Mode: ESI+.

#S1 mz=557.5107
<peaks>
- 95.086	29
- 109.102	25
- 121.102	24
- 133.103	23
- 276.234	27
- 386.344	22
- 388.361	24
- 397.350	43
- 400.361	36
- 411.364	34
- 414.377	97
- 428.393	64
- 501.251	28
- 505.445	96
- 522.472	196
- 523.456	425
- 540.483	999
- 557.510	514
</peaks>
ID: Ion C36H65N2O2+, likely [M+H]+ of C36H64N2O2; structure open. Observed at 51.1 min.
Annotated peaks: 397.350 C28H45O+ loss of C8H20N2O; 414.377 C28H48NO+ loss of C8H17NO; 428.393 C29H50NO+ loss of C7H15NO; 522.472 C36H60NO+ loss of H2O + NH3; 540.483 C36H62NO2+ loss of NH3; 557.510 C36H65N2O2+ precursor

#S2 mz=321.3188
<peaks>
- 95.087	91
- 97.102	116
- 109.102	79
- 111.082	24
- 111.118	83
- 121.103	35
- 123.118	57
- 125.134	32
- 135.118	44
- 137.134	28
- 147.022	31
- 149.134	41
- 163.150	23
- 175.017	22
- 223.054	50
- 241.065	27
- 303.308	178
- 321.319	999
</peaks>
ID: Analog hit: Lactobacillic acid | CCCCCCC1CC1CCCCCCCCCC(=O)O | [M+H-H2O]+ | delta +42.0470 | +C3H6. That gives C22H41O+. Treat the relationship as a lead only. Observed at 51.7 min.
Annotated peaks: 95.087 C7H11+; 97.102 C7H13+; 109.102 C8H13+; 111.082 C7H11O+; 111.118 C8H15+; 121.103 C9H13+; 123.118 C9H15+ loss of C13H26O; 125.134 C9H17+ loss of C13H24O; 135.118 C10H15+ loss of C12H26O; 137.134 C10H17+ loss of C12H24O; 149.134 C11H17+ loss of C11H24O; 163.150 C12H19+ loss of C10H22O; 303.308 C22H39+ loss of H2O; 321.319 C22H41O+ precursor

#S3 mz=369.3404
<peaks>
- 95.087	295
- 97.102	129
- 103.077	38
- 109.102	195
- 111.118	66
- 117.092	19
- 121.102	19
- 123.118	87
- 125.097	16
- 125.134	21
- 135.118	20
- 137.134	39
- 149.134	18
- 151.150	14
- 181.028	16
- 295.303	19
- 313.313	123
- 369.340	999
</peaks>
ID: The ion is C23H45O3+. Observed at 53.0 min.
Annotated peaks: 95.087 C7H11+; 97.102 C7H13+; 103.077 C5H11O2+; 109.102 C8H13+; 111.118 C8H15+; 117.092 C6H13O2+; 121.102 C9H13+; 123.118 C9H15+; 125.097 C8H13O+; 125.134 C9H17+; 135.118 C10H15+; 137.134 C10H17+; 149.134 C11H17+; 151.150 C11H19+; 295.303 C20H39O+ loss of C3H6O2; 313.313 C20H41O2+ loss of C3H4O; 369.340 C23H45O3+ precursor

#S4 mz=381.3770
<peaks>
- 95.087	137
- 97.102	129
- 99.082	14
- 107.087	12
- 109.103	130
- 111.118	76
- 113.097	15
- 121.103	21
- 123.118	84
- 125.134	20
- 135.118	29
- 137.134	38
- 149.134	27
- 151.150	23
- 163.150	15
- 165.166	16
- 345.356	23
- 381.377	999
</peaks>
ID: Ion C25H49O2+, likely [M+H]+ of C25H48O2; structure open. Observed at 53.1 min.
Annotated peaks: 95.087 C7H11+; 97.102 C7H13+; 99.082 C6H11O+; 107.087 C8H11+; 109.103 C8H13+; 111.118 C8H15+; 113.097 C7H13O+; 121.103 C9H13+; 123.118 C9H15+; 125.134 C9H17+; 135.118 C10H15+; 137.134 C10H17+; 149.134 C11H17+; 151.150 C11H19+; 163.150 C12H19+; 165.166 C12H21+; 345.356 C25H45+ loss of 2 H2O; 381.377 C25H49O2+ precursor

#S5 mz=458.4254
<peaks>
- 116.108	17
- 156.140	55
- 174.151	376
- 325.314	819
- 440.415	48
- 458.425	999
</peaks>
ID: Ion C27H56NO4+, likely [M+H]+ of C27H55NO4; structure open. Observed at 53.8 min.
Annotated peaks: 156.140 C9H18NO+; 174.151 C9H20NO2+; 325.314 C21H41O2+ loss of C6H15NO2; 440.415 C27H54NO3+ loss of H2O; 458.425 C27H56NO4+ precursor
Candidates for C27H55NO4 [M+H]+, with the chance of each: CCCCCCCCCCCCCCCCCC(=O)OC(C)CN(CC(C)O)CC(C)O (in silico) (0.10); none of these (0.90)

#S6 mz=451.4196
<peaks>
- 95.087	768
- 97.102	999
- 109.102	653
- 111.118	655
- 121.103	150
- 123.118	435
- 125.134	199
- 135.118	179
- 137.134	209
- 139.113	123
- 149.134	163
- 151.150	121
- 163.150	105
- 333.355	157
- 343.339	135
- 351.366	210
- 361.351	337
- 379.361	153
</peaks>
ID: The ion is C29H55O3+. Observed at 54.4 min.
Annotated peaks: 95.087 C7H11+; 97.102 C7H13+; 109.102 C8H13+; 111.118 C8H15+; 121.103 C9H13+; 123.118 C9H15+; 125.134 C9H17+; 135.118 C10H15+; 137.134 C10H17+; 139.113 C9H15O+; 149.134 C11H17+; 151.150 C11H19+; 163.150 C12H19+; 333.355 C24H45+ loss of C5H10O3; 351.366 C24H47O+ loss of C5H8O2; 361.351 C25H45O+ loss of C4H10O2; 379.361 C25H47O2+ loss of C4H8O

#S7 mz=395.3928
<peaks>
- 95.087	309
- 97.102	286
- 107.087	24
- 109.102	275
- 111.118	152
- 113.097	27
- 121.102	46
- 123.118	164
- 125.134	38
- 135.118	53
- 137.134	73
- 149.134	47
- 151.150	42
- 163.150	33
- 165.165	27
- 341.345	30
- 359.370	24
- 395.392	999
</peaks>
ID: Ion C26H51O2+, likely [M+H]+ of C26H50O2; structure open. Observed at 56.0 min.
Annotated peaks: 95.087 C7H11+; 97.102 C7H13+; 107.087 C8H11+; 109.102 C8H13+; 111.118 C8H15+; 113.097 C7H13O+; 121.102 C9H13+; 123.118 C9H15+; 125.134 C9H17+; 135.118 C10H15+; 137.134 C10H17+; 149.134 C11H17+; 151.150 C11H19+; 163.150 C12H19+; 165.165 C12H21+; 341.345 C22H45O2+ loss of C4H6; 359.370 C26H47+ loss of 2 H2O; 395.392 C26H51O2+ precursor

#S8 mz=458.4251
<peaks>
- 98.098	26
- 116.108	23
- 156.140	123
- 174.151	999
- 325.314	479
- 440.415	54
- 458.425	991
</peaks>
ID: Ion C27H56NO4+, likely [M+H]+ of C27H55NO4; structure open. Observed at 56.0 min.
Annotated peaks: 156.140 C9H18NO+; 174.151 C9H20NO2+; 325.314 C21H41O2+ loss of C6H15NO2; 440.415 C27H54NO3+ loss of H2O; 458.425 C27H56NO4+ precursor
Candidates for C27H55NO4 [M+H]+, with the chance of each: CCCCCCCCCCCCCCCCCC(=O)OC(C)CN(CC(C)O)CC(C)O (in silico) (0.10); none of these (0.90)

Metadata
Sample origin: Mus musculus
Mass spectrometer: LTQ Orbitrap Velos
Preparation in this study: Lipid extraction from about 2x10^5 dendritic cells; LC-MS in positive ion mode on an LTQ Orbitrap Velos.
Time: 12 h
Treatment: West Nile virus wild type (WNV-NY)
Method: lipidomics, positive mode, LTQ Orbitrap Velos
Material: dendritic cells
Title: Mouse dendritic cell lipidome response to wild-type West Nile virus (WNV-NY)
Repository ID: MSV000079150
